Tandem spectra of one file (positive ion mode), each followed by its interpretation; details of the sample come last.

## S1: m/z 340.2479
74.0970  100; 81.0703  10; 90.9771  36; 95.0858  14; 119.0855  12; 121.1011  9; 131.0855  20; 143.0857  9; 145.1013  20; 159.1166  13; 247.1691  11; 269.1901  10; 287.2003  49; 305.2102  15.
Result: Composition C19H34NO4+; not identified further. tR 4.7 min.
Fragment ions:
- 287.2003 C19H27O2+ (loss of 2 H2O + NH3)
- 269.1901 C19H25O+ (loss of H9NO3)
- 247.1691 C16H23O2+ (loss of C3H11NO2)
- 159.1166 C12H15+
- 145.1013 C11H13+
- 143.0857 C11H11+
- 131.0855 C10H11+
- 121.1011 C9H13+
- 119.0855 C9H11+
- 95.0858 C7H11+
- 81.0703 C6H9+

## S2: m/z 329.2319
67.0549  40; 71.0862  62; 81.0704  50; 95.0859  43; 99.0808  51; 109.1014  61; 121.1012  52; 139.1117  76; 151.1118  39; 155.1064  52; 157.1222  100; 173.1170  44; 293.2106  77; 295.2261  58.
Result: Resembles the [M+H]+ spectrum of FA 18:3;O (m/z 295.2268); the precursor differs by +H2O2. So [M+H]+ of C18H32O5. The scaffold is a hypothesis. tR 4.1 min.
Fragment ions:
- 157.1222 C9H17O2+
- 155.1064 C9H15O2+
- 151.1118 C10H15O+
- 121.1012 C9H13+
- 109.1014 C8H13+
- 99.0808 C6H11O+
- 95.0859 C7H11+
- 81.0704 C6H9+
- 71.0862 C5H11+
- 67.0549 C5H7+

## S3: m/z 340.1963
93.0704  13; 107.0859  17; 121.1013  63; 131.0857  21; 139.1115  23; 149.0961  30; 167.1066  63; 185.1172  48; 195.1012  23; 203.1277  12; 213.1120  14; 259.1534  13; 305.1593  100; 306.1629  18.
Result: C14H30NO8+; most likely C14H26O8 as [M+NH4]+. No structure assigned. tR 2.6 min.
Fragment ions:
- 305.1593 C14H25O7+ (loss of H2O + NH3)
- 259.1534 C13H23O5+ (loss of CH7NO3)
- 213.1120 C11H17O4+
- 203.1277 C10H19O4+
- 195.1012 C11H15O3+
- 185.1172 C10H17O3+
- 167.1066 C10H15O2+
- 149.0961 C10H13O+
- 139.1115 C9H15O+
- 131.0857 C10H11+
- 121.1013 C9H13+
- 107.0859 C8H11+
- 93.0704 C7H9+

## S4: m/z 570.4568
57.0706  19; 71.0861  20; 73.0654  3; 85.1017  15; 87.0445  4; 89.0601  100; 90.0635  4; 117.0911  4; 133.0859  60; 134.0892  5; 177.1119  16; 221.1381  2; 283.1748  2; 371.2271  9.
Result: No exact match. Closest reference: Polidocanol, CCCCCCCCCCCCOCCOCCOCCOCCOCCOCCOCCOCCOCCO ([M+NH4]+ 600.4681), shifted by -30.0106 (-CH2O). Formula C29H60O9, [M+NH4]+. Treat the relationship as a lead only. tR 6.2 min.
Fragment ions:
- 283.1748 C12H27O7+
- 221.1381 C10H21O5+
- 177.1119 C8H17O4+
- 133.0859 C6H13O3+
- 117.0911 C6H13O2+
- 89.0601 C4H9O2+
- 87.0445 C4H7O2+
- 85.1017 C6H13+
- 73.0654 C4H9O+
- 71.0861 C5H11+
- 57.0706 C4H9+

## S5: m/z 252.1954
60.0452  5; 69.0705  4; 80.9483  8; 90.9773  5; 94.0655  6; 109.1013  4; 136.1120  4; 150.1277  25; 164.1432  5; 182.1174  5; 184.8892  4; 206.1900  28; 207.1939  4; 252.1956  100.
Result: Composition C15H26NO2+; not identified further. tR 5.6 min.
Fragment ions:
- 252.1956 C15H26NO2+ (precursor)
- 206.1900 C14H24N+ (loss of CH2O2)
- 182.1174 C10H16NO2+ (loss of C5H10)
- 164.1432 C11H18N+ (loss of C4H8O2)
- 150.1277 C10H16N+
- 136.1120 C9H14N+
- 109.1013 C8H13+
- 94.0655 C6H8N+
- 69.0705 C5H9+
- 60.0452 C2H6NO+

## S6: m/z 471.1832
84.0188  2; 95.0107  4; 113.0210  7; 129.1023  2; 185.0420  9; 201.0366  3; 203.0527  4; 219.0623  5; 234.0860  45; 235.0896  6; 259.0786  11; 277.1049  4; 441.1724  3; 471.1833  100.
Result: C20H32NaO11+; most likely C20H32O11 as [M+Na]+. No structure assigned. Class: Benzene and substituted derivatives. tR 2.4 min.
Chance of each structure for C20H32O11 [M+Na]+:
- COc1cc(CCCO)cc(OC)c1OC(CO)COC1OC(CO)C(O)C(O)C1O (in silico): 0.19
- COc1cc(OC(CO)COC2OC(CO)C(O)C(O)C2O)c(OC)cc1CCCO: 0.13
- other: 0.68
Fragment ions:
- 471.1833 C20H32NaO11+ (precursor)
- 441.1724 C19H30NaO10+ (loss of CH2O)
- 277.1049 C13H18NaO5+
- 259.0786 C9H16NaO7+
- 234.0860 C11H15NaO4+•
- 219.0623 C10H12NaO4+
- 203.0527 C6H12NaO6+
- 201.0366 C6H10NaO6+
- 185.0420 C6H10NaO5+
- 113.0210 C3H6NaO3+
- 95.0107 C3H4NaO2+

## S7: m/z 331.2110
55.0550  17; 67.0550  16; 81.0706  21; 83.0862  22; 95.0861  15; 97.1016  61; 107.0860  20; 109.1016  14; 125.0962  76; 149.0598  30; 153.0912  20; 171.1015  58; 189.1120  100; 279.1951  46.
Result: C17H31O6+; most likely C17H30O6 as [M+H]+. No structure assigned. tR 4.4 min.
Chance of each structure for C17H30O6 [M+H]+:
- O=C(O)CCCCCCCOC(=O)CCCCCCCC(=O)O (in silico): 0.10
- other: 0.90
Fragment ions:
- 189.1120 C9H17O4+
- 171.1015 C9H15O3+
- 153.0912 C9H13O2+
- 149.0598 C9H9O2+
- 125.0962 C8H13O+
- 109.1016 C8H13+
- 107.0860 C8H11+
- 97.1016 C7H13+
- 95.0861 C7H11+
- 83.0862 C6H11+
- 81.0706 C6H9+
- 67.0550 C5H7+
- 55.0550 C4H7+

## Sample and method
Source: Homo sapiens
Acquired on: Q Exactive
Study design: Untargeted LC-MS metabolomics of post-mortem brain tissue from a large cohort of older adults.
Sample: material: brain tissue
Data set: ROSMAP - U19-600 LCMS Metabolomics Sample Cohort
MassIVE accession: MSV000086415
